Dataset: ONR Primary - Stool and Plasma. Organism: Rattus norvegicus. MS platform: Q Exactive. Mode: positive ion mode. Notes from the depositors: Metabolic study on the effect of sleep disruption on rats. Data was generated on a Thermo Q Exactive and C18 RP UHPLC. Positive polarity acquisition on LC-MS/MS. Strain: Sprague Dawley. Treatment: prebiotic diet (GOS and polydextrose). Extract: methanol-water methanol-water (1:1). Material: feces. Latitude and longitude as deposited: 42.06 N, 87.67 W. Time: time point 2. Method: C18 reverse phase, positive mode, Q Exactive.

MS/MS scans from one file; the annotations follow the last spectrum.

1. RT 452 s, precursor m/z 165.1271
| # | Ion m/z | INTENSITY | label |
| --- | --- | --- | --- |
| 1 | 67.055 | 5864 | C5H7+ |
| 2 | 81.070 | 7763 | C6H9+ |
| 3 | 95.086 | 5615 | C7H11+ |
| 4 | 109.102 | 3081 | C8H13+ |
| 5 | 115.964 | 7211 |  |
| 6 | 116.972 | 2346 |  |
| 7 | 124.087 | 2419 |  |
| 8 | 133.974 | 2946 |  |
| 9 | 147.117 | 5707 | C11H15+ |
| 10 | 165.127 | 9999 | C11H17O+ (precursor) |
2. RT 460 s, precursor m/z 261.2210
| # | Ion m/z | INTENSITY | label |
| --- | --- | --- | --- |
| 1 | 71.086 | 2563 | C5H11+ |
| 2 | 81.071 | 2338 | C6H9+ |
| 3 | 86.080 | 1420 |  |
| 4 | 99.081 | 2128 | C6H11O+ |
| 5 | 121.101 | 2028 | C9H13+ |
| 6 | 147.117 | 7293 | C11H15+ |
| 7 | 163.148 | 1549 | C12H19+ |
| 8 | 243.211 | 3616 | C18H27+ |
| 9 | 252.847 | 1837 |  |
| 10 | 261.220 | 9999 | C18H29O+ (precursor) |
3. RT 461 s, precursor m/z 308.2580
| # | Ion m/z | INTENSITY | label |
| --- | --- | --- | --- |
| 1 | 80.050 | 446 | C5H6N+ |
| 2 | 127.119 | 299 |  |
| 3 | 129.906 | 306 |  |
| 4 | 138.128 | 611 | C9H16N+ |
| 5 | 150.128 | 1409 | C10H16N+ |
| 6 | 189.161 | 375 |  |
| 7 | 220.169 | 494 | C14H22NO+ |
| 8 | 276.232 | 4213 | C18H30NO+ |
| 9 | 282.899 | 340 |  |
| 10 | 308.258 | 9999 | C19H34NO2+ (precursor) |
4. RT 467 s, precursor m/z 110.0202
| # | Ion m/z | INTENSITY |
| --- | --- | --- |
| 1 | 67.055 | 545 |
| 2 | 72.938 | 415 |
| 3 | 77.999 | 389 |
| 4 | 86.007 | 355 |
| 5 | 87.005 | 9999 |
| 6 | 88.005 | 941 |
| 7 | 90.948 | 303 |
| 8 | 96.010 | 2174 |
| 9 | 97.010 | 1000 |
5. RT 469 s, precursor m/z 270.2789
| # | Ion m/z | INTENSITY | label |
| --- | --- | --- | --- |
| 1 | 57.071 | 2103 | C4H9+ |
| 2 | 71.086 | 2829 | C5H11+ |
| 3 | 100.043 | 556 |  |
| 4 | 155.162 | 664 |  |
| 5 | 158.154 | 4528 | C9H20NO+ |
| 6 | 244.790 | 671 |  |
| 7 | 270.279 | 9999 | C17H36NO+ (precursor) |
6. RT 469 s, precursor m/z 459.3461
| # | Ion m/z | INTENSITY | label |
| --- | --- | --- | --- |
| 1 | 81.070 | 947 | C6H9+ |
| 2 | 95.086 | 871 | C7H11+ |
| 3 | 149.096 | 1094 | C10H13O+ |
| 4 | 163.111 | 784 | C11H15O+ |
| 5 | 165.091 | 9999 | C10H13O2+ |
| 6 | 177.091 | 756 | C11H13O2+ |
| 7 | 191.107 | 955 | C12H15O2+ |
| 8 | 203.106 | 660 | C13H15O2+ |
| 9 | 205.123 | 1753 | C13H17O2+ |
| 10 | 441.334 | 734 |  |
7. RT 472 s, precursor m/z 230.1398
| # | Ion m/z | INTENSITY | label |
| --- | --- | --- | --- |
| 1 | 82.066 | 345 | C5H8N+ |
| 2 | 116.126 | 295 |  |
| 3 | 124.087 | 751 | C6H10N3+ |
| 4 | 126.063 | 335 |  |
| 5 | 148.088 | 1399 | C8H10N3+ |
| 6 | 164.932 | 306 |  |
| 7 | 189.114 | 383 | C10H13N4+ |
| 8 | 230.140 | 9999 | C12H16N5+ (precursor) |
8. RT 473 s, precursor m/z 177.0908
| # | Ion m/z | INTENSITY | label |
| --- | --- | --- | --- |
| 1 | 58.066 | 547 |  |
| 2 | 88.022 | 463 |  |
| 3 | 91.055 | 401 | C7H7+ |
| 4 | 95.086 | 501 | C7H11+ |
| 5 | 119.049 | 1220 | C8H7O+ |
| 6 | 121.065 | 1060 | C8H9O+ |
| 7 | 131.086 | 367 | C10H11+ |
| 8 | 149.096 | 1847 | C10H13O+ |
| 9 | 153.937 | 649 |  |
| 10 | 177.091 | 9999 | C11H13O2+ (precursor) |
9. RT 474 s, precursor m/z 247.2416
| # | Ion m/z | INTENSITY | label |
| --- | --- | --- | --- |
| 1 | 81.070 | 3071 | C6H9+ |
| 2 | 93.070 | 3620 | C7H9+ |
| 3 | 95.086 | 3357 | C7H11+ |
| 4 | 107.086 | 3647 | C8H11+ |
| 5 | 121.101 | 6201 | C9H13+ |
| 6 | 124.087 | 5014 |  |
| 7 | 135.117 | 5029 | C10H15+ |
| 8 | 149.132 | 3423 | C11H17+ |
| 9 | 163.148 | 2208 | C12H19+ |
| 10 | 247.242 | 9999 | C18H31+ (precursor) |
10. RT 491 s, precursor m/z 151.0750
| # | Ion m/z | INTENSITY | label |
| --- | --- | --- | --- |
| 1 | 67.055 | 1073 | C5H7+ |
| 2 | 68.943 | 525 |  |
| 3 | 88.005 | 1673 |  |
| 4 | 95.086 | 2824 | C7H11+ |
| 5 | 97.010 | 1321 |  |
| 6 | 105.070 | 705 | C8H9+ |
| 7 | 109.077 | 767 |  |
| 8 | 111.020 | 504 |  |
| 9 | 123.081 | 2873 | C8H11O+ |
| 10 | 151.075 | 9999 | C9H11O2+ (precursor) |
11. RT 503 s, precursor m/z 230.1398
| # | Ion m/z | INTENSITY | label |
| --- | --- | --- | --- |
| 1 | 62.037 | 242 |  |
| 2 | 104.950 | 258 |  |
| 3 | 124.087 | 1010 | C6H10N3+ |
| 4 | 148.087 | 778 | C8H10N3+ |
| 5 | 160.170 | 259 |  |
| 6 | 189.114 | 516 | C10H13N4+ |
| 7 | 230.140 | 9999 | C12H16N5+ (precursor) |
12. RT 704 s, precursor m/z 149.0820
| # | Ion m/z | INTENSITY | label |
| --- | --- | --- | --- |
| 1 | 67.030 | 222 | C3H3N2+ |
| 2 | 68.050 | 125 | C4H6N+ |
| 3 | 76.006 | 150 | C4N2+• |
| 4 | 107.060 | 163 | C6H7N2+ |
| 5 | 108.056 | 782 | C5H6N3+ |
| 6 | 108.081 | 162 |  |
| 7 | 121.076 | 146 |  |
| 8 | 122.071 | 257 | C6H8N3+ |
| 9 | 126.067 | 307 |  |
| 10 | 149.082 | 9999 | C7H9N4+ (precursor) |
13. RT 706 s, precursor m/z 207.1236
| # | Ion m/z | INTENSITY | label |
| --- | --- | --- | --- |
| 1 | 58.066 | 505 | C3H8N+ |
| 2 | 83.061 | 2239 | C4H7N2+ |
| 3 | 115.964 | 2152 |  |
| 4 | 124.087 | 3679 | C6H10N3+ |
| 5 | 133.975 | 1108 |  |
| 6 | 148.087 | 3554 | C8H10N3+ |
| 7 | 165.113 | 9999 | C8H13N4+ |
| 8 | 166.097 | 3276 | C8H12N3O+ |
| 9 | 190.097 | 556 | C10H12N3O+ |
| 10 | 207.125 | 2323 | C10H15N4O+ (precursor) |
14. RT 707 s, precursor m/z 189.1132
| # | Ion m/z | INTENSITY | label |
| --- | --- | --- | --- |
| 1 | 66.035 | 193 | C4H4N+ |
| 2 | 107.061 | 3132 | C6H7N2+ |
| 3 | 108.056 | 187 | C5H6N3+ |
| 4 | 147.053 | 226 |  |
| 5 | 148.087 | 4072 | C8H10N3+ |
| 6 | 149.071 | 367 |  |
| 7 | 149.082 | 260 | C7H9N4+ |
| 8 | 172.087 | 2187 | C10H10N3+ |
| 9 | 173.081 | 327 | C9H9N4+ |
| 10 | 189.114 | 9999 | C10H13N4+ (precursor) |
15. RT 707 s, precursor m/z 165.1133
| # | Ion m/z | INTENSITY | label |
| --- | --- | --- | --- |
| 1 | 59.061 | 647 | C2H7N2+ |
| 2 | 83.061 | 5424 | C4H7N2+ |
| 3 | 84.045 | 792 |  |
| 4 | 107.061 | 1809 | C6H7N2+ |
| 5 | 123.092 | 793 | C7H11N2+ |
| 6 | 124.087 | 9999 | C6H10N3+ |
| 7 | 125.071 | 825 |  |
| 8 | 125.082 | 1030 | C5H9N4+ |
| 9 | 148.087 | 5659 | C8H10N3+ |
| 10 | 165.114 | 7602 | C8H13N4+ (precursor) |
16. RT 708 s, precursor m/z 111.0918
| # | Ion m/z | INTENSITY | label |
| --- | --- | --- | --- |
| 1 | 69.045 | 213 | C3H5N2+ |
| 2 | 70.066 | 1709 | C4H8N+ |
| 3 | 83.061 | 108 | C4H7N2+ |
| 4 | 93.045 | 66 |  |
| 5 | 111.092 | 9999 | C6H11N2+ (precursor) |
17. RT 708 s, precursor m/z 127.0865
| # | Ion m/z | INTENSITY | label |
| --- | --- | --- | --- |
| 1 | 58.066 | 1843 | C3H8N+ |
| 2 | 59.061 | 7192 | C2H7N2+ |
| 3 | 68.050 | 998 | C4H6N+ |
| 4 | 69.034 | 2417 | C4H5O+ |
| 5 | 85.077 | 6469 | C4H9N2+ |
| 6 | 86.061 | 904 | C4H8NO+ |
| 7 | 86.097 | 1286 |  |
| 8 | 99.092 | 1435 | C5H11N2+ |
| 9 | 109.076 | 924 | C6H9N2+ |
| 10 | 127.087 | 9999 | C6H11N2O+ (precursor) |
18. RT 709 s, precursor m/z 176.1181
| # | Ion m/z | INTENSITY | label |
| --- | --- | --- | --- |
| 1 | 87.044 | 168 |  |
| 2 | 118.944 | 181 |  |
| 3 | 134.071 | 504 | C7H8N3+ |
| 4 | 135.044 | 232 |  |
| 5 | 135.055 | 203 |  |
| 6 | 135.091 | 575 | C8H11N2+ |
| 7 | 148.087 | 496 | C8H10N3+ |
| 8 | 158.071 | 438 |  |
| 9 | 159.091 | 293 | C10H11N2+ |
| 10 | 176.118 | 9999 | C10H14N3+ (precursor) |
19. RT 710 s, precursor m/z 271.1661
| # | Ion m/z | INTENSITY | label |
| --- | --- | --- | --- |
| 1 | 100.076 | 400 |  |
| 2 | 124.087 | 3342 | C6H10N3+ |
| 3 | 148.086 | 2761 | C8H10N3+ |
| 4 | 189.113 | 1102 | C10H13N4+ |
| 5 | 213.091 | 354 |  |
| 6 | 230.139 | 2514 | C12H16N5+ |
| 7 | 231.124 | 669 |  |
| 8 | 254.140 | 1045 | C14H16N5+ |
| 9 | 254.248 | 861 |  |
| 10 | 271.166 | 9999 | C14H19N6+ (precursor) |

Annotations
1 (165.1271): Ion formula C11H17O+; adduct and structure open.
2 (261.2210): Ion formula C18H29O+; adduct and structure open.
3 (308.2580): Likely formula C19H33NO2 ([M+H]+, ion C19H34NO2+).
Possible structures for C19H33NO2 [M+H]+ (probability): methyl 9-(5-pentyl-1H-pyrrol-2-yl)nonanoate, CCCCCc1ccc(CCCCCCCCC(=O)OC)[nH]1: 0.35; CCCCCc1cc(CCCCCCCCC(=O)OC)c[nH]1 (in silico): 0.03; none of these: 0.62
4 (110.0202): No confident match or formula.
5 (270.2789): Likely formula C17H35NO ([M+H]+, ion C17H36NO+).
Possible structures for C17H35NO [M+H]+ (probability): N,N-bis(2-ethylhexyl)formamide, CCCCC(CC)CN(C=O)CC(CC)CCCC: 0.28; N,N-dioctylformamide, CCCCCCCCN(C=O)CCCCCCCC: 0.06; N-octylnonanamide, CCCCCCCCNC(=O)CCCCCCCC: 0.04; none of these: 0.62
6 (459.3461): Ion formula C29H47O4+; adduct and structure open. Likely class: Prenol lipids.
7 (230.1398): Ion formula C12H16N5+; adduct and structure open. Likely class: Diazines.
8 (177.0908): Ion formula C11H13O2+; adduct and structure open.
9 (247.2416): Ion formula C18H31+; adduct and structure open.
10 (151.0750): Ion formula C9H11O2+; adduct and structure open.
11 (230.1398): Ion formula C12H16N5+; adduct and structure open.
12 (149.0820): Ion formula C7H9N4+; adduct and structure open.
13 (207.1236): Ion formula C10H15N4O+; adduct and structure open.
14 (189.1132): Ion formula C10H13N4+; adduct and structure open.
15 (165.1133): Ion formula C8H13N4+; adduct and structure open.
16 (111.0918): Ion formula C6H11N2+; adduct and structure open.
17 (127.0865): Ion formula C6H11N2O+; adduct and structure open.
18 (176.1181): Ion formula C10H14N3+; adduct and structure open.
19 (271.1661): Ion formula C14H19N6+; adduct and structure open. Another ion of the same compound would help confirm this.
